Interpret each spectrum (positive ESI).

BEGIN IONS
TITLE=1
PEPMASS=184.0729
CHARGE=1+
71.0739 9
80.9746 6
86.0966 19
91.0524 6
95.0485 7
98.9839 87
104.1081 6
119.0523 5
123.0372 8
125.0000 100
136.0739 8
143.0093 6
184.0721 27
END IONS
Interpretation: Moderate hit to Phosphocholine, C[N+](C)(C)CCOP(=O)(O)O; C5H15NO4P as [M]+. The formula is firmer than the structure. RT 18 s.
Assigned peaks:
184.0721 = C5H15NO4P+ precursor
125.0000 = C2H6O4P+ loss of C3H9N
98.9839 = H4O4P+ loss of C5H11N
86.0966 = C5H12N+ loss of H3PO4

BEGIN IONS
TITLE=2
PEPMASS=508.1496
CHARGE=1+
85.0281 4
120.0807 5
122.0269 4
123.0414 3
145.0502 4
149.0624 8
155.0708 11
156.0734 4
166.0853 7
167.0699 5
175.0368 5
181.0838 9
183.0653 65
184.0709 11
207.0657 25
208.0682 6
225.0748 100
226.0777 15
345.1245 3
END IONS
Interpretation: Ion formula C20H30NO12S+; adduct and structure open. RT 29 s.
Assigned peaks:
225.0748 = C11H13O5+
207.0657 = C11H11O4+
183.0653 = C9H11O4+
167.0699 = C9H11O3+
166.0853 = C9H12NO2+
155.0708 = C8H11O3+
149.0624 = C6H13O2S+
145.0502 = C6H9O4+
122.0269 = C3H8NO2S+
120.0807 = C8H10N+
85.0281 = C4H5O2+

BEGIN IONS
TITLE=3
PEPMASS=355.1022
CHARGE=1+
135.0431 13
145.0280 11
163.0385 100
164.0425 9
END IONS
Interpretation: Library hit: Chlorogenic Acid; C16H18O9; [M+H]+; O=C(C=Cc1ccc(O)c(O)c1)OC1CC(O)(C(=O)O)CC(O)C1O. Could also be Cryptochlorogenic acid (O=C(C=Cc1ccc(O)c(O)c1)OC1C(O)CC(O)(C(=O)O)CC1O). RT 54 s.
Assigned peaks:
163.0385 = C9H7O3+
145.0280 = C9H5O2+
135.0431 = C8H7O2+

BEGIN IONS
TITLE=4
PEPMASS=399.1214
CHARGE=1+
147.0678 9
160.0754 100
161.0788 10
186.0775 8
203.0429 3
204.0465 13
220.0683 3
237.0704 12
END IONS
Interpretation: C17H23N2O7S+; most likely C17H22N2O7S as [M+H]+. No structure assigned. RT 154 s.
Assigned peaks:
237.0704 = C7H13N2O7+
204.0465 = C11H10NOS+
160.0754 = C10H10NO+
Chance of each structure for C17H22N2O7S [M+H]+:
49% COc1cccc2[nH]cc(CC(=NO)SC3OC(CO)C(O)C(O)C3O)c12
51% none of these

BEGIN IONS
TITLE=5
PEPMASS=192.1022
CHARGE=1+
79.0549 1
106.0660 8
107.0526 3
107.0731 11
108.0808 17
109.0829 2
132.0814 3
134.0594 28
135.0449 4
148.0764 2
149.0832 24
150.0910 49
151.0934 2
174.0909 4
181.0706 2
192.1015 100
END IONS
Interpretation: Ion formula C11H14NO2+; adduct and structure open. Likely class: Pyridines and derivatives. RT 164 s.
Assigned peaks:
192.1015 = C11H14NO2+ precursor
174.0909 = C11H12NO+ loss of H2O
150.0910 = C9H12NO+ loss of C2H2O
149.0832 = C9H11NO+•
134.0594 = C8H8NO+ loss of C3H6O
132.0814 = C9H10N+ loss of C2H4O2
108.0808 = C7H10N+ loss of C4H4O2
107.0731 = C7H9N+•

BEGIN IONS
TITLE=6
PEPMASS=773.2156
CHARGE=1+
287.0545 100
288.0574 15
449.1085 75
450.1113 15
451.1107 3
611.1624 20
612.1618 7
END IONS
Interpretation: Ion formula C33H41O21+; adduct and structure open. RT 172 s.
Assigned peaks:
611.1624 = C27H31O16+
449.1085 = C21H21O11+
287.0545 = C15H11O6+

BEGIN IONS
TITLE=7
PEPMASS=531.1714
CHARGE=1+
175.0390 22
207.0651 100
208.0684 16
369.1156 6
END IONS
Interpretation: Ion formula C23H31O14+; adduct and structure open. RT 175 s.
Assigned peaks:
369.1156 = C17H21O9+
207.0651 = C11H11O4+
175.0390 = C10H7O3+

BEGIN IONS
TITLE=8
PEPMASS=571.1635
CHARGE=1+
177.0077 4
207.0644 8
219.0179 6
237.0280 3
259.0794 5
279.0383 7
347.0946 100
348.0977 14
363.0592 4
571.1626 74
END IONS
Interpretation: C23H32NaO15+; most likely C23H32O15 as [M+Na]+. No structure assigned. RT 176 s.
Assigned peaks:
571.1626 = C23H32NaO15+ precursor
347.0946 = C12H20NaO10+
259.0794 = C9H16NaO7+
207.0644 = C11H11O4+
Chance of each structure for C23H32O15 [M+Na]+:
13% COc1cc(C=CC(=O)OC2OC(COC3OC(CO)C(O)C(O)C3O)C(O)C(O)C2O)cc(OC)c1O (in silico)
6% COc1cc(OC2OC(COC3OC(CO)C(O)C(O)C3O)C(O)C(O)C2O)c2c(c1C)OC(OC)C2=O
4% COc1cc(C=CC(=O)O)cc(OC)c1OC1OC(COC2OC(CO)C(O)C(O)C2O)C(O)C(O)C1O (in silico)
77% none of these

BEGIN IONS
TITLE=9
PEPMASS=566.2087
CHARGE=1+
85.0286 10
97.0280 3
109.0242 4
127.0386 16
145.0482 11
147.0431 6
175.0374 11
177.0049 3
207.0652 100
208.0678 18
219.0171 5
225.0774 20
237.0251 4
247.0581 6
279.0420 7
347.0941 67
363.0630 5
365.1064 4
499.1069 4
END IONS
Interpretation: Ion formula C23H36NO15+; adduct and structure open. RT 182 s.
Assigned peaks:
225.0774 = C14H11NO2+•
207.0652 = C11H11O4+
147.0431 = C9H7O2+
127.0386 = C6H7O3+
85.0286 = C4H5O2+

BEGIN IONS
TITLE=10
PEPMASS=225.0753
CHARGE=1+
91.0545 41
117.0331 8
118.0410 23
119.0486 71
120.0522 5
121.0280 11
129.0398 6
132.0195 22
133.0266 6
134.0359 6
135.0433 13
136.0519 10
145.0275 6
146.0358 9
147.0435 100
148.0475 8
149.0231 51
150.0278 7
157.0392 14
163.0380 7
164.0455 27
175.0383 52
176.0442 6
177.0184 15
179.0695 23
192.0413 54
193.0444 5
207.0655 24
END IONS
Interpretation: Level 2: Sinapic acid | C11H12O5 | [M+H]+ | COc1cc(C=CC(=O)O)cc(OC)c1O. RT 189 s.
Assigned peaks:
207.0655 = C11H11O4+ loss of H2O
192.0413 = C10H8O4+•
179.0695 = C10H11O3+ loss of CH2O2
177.0184 = C9H5O4+ loss of C2H8O
175.0383 = C10H7O3+ loss of CH6O2
163.0380 = C9H7O3+ caffeoyl acylium
149.0231 = C8H5O3+ loss of C3H8O2
147.0435 = C9H7O2+ coumaroyl acylium
145.0275 = C9H5O2+ loss of C2H8O3
135.0433 = C8H7O2+ loss of C3H6O3
121.0280 = C7H5O2+
119.0486 = C8H7O+
118.0410 = C8H6O+•
117.0331 = C8H5O+
91.0545 = C7H7+ benzyl/tropylium

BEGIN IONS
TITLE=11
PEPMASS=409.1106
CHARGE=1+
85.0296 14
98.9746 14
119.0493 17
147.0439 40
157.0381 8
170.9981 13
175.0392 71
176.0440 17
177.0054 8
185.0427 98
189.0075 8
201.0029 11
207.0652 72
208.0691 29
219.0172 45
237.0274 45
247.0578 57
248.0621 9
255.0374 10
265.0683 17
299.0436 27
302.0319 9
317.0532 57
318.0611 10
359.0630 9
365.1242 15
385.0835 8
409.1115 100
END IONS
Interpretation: C17H22NaO10+; most likely C17H22O10 as [M+Na]+. No structure assigned. RT 189 s.
Assigned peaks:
409.1115 = C17H22NaO10+ precursor
265.0683 = C11H14NaO6+
247.0578 = C11H12NaO5+
207.0652 = C11H11O4+
201.0029 = C7H5O7+
185.0427 = C6H10NaO5+
175.0392 = C10H7O3+
147.0439 = C9H7O2+
119.0493 = C8H7O+
Chance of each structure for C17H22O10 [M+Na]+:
30% Sinapoylhexoside, COc1cc(C=CC(=O)OC2OC(CO)C(O)C(O)C2O)cc(OC)c1O
3% COc1cc(C=CC(=O)OC(C=O)C(O)C(O)C(O)CO)cc(OC)c1O
67% none of these

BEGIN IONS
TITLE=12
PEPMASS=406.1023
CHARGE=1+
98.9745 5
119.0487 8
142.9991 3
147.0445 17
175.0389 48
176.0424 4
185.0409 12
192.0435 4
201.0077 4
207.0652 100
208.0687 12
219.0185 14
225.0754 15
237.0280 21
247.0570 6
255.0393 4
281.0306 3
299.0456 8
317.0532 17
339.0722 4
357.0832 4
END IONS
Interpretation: Formula C16H18F3N3O4S ([M+H]+), rings plus double bonds: 8. No structure assigned. RT 189 s.
Assigned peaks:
317.0532 = C13H13F2NO4S+•
299.0456 = C13H10F3N2OS+
225.0754 = C9H15F2O2S+
119.0487 = C8H7O+
98.9745 = H3O4S+

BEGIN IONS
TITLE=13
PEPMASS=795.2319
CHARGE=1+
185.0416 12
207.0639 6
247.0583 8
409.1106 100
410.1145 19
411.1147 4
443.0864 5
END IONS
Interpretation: Ion formula C34H44NaO20+; adduct and structure open. RT 189 s.
Assigned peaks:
443.0864 = C11H23O18+
247.0583 = C11H12NaO5+
207.0639 = C11H11O4+
185.0416 = C6H10NaO5+

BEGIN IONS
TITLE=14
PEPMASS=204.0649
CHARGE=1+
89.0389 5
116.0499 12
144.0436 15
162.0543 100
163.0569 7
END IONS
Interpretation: C11H10NO3+; most likely C11H9NO3 as [M+H]+. No structure assigned. RT 205 s.
Assigned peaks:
162.0543 = C9H8NO2+ loss of C2H2O
144.0436 = C9H6NO+ loss of C2H4O2
116.0499 = C8H6N+ loss of C3H4O3
89.0389 = C7H5+
Chance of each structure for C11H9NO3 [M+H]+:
15% (2-oxo-1H-quinolin-8-yl) acetate, CC(=O)Oc1cccc2ccc(=O)[nH]c12
85% none of these

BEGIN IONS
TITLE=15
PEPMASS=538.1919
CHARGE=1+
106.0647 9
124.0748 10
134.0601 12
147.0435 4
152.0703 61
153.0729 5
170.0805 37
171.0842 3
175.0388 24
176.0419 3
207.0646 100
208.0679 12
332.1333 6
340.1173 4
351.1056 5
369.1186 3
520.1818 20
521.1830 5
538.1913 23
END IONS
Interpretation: C25H32NO12+; most likely C25H31NO12 as [M+H]+. No structure assigned. RT 211 s.
Assigned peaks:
538.1913 = C25H32NO12+ precursor
520.1818 = C25H30NO11+ loss of H2O
351.1056 = C17H19O8+
332.1333 = C14H22NO8+
207.0646 = C11H11O4+
175.0388 = C10H7O3+
170.0805 = C8H12NO3+
152.0703 = C8H10NO2+
147.0435 = C9H7O2+
134.0601 = C8H8NO+
124.0748 = C7H10NO+
106.0647 = C7H8N+
Chance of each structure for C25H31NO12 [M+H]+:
19% COc1cc(C=CC(=O)OCC2OC(OCc3cnc(C)c(O)c3CO)C(O)C(O)C2O)cc(OC)c1O (in silico)
81% none of these

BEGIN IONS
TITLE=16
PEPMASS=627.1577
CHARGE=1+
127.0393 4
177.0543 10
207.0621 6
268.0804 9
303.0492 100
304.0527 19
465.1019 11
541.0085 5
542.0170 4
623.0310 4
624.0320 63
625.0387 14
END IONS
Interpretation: Ion formula C27H31O17+; adduct and structure open. RT 214 s.
Assigned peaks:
465.1019 = C21H21O12+
303.0492 = C15H11O7+
177.0543 = C10H9O3+
Chance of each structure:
18% Delphinidin 3,5-diglucoside, OCC1OC(Oc2cc3c(OC4OC(CO)C(O)C(O)C4O)cc(O)cc3[o+]c2-c2cc(O)c(O)c(O)c2)C(O)C(O)C1O as [M]+
8% q-Gal-glu, O=c1c(OC2OC(CO)C(O)C(O)C2O)c(-c2ccc(O)c(O)c2)oc2cc(OC3OC(CO)C(O)C(O)C3O)cc(O)c12 as [M+H]+
74% none of these

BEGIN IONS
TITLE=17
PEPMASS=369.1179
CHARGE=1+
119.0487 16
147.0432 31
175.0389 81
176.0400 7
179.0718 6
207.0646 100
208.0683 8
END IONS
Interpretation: Ion formula C17H21O9+; adduct and structure open. RT 216 s.
Assigned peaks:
207.0646 = C11H11O4+
175.0389 = C10H7O3+
147.0432 = C9H7O2+
119.0487 = C8H7O+

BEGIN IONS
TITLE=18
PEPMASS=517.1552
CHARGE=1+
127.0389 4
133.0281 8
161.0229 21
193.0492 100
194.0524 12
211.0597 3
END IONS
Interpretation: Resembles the [M+H-H2O]+ spectrum of Sibiricose A6 (COc1cc(C=CC(=O)OC2C(O)C(CO)OC2(CO)OC2OC(CO)C(O)C(O)C2O)cc(OC)c1O, m/z 531.1708); the precursor differs by -CH2. Ion formula C22H29O14+. RT 236 s.
Assigned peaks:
211.0597 = C10H11O5+
193.0492 = C10H9O4+
161.0229 = C9H5O3+
133.0281 = C8H5O2+
127.0389 = C6H7O3+

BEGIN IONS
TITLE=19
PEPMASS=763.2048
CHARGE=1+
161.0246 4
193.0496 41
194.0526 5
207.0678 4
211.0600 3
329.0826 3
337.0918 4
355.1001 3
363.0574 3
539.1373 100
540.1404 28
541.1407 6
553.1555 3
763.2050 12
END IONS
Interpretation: C33H40NaO19+; most likely C33H40O19 as [M+Na]+. No structure assigned. RT 237 s.
Assigned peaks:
763.2050 = C33H40NaO19+ precursor
193.0496 = C10H9O4+

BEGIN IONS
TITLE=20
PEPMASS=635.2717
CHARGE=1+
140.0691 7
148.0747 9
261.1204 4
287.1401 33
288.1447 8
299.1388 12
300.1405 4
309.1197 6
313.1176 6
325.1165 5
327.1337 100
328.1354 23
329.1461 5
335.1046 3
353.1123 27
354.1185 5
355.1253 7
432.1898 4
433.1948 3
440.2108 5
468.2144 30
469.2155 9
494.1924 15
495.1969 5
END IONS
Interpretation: C33H39N4O9+; most likely C33H38N4O9 as [M+H]+. No structure assigned. RT 247 s.
Assigned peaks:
494.1924 = C26H28N3O7+
440.2108 = C31H26N3+
432.1898 = C25H26N3O4+
355.1253 = C14H19N4O7+
353.1123 = C19H17N2O5+
329.1461 = C13H21N4O6+
327.1337 = C18H19N2O4+
325.1165 = C18H17N2O4+
313.1176 = C17H17N2O4+
309.1197 = C13H17N4O5+
299.1388 = C17H19N2O3+
287.1401 = C16H19N2O3+
148.0747 = C9H10NO+

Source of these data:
Source given for the study: food metagenome
MS platform: maXis
Material: Cut N Clean Greens Kale
Method: dilution 1x
Dataset: GFOP - subsets - Qemistree
Keywords: food, global foodomics
MassIVE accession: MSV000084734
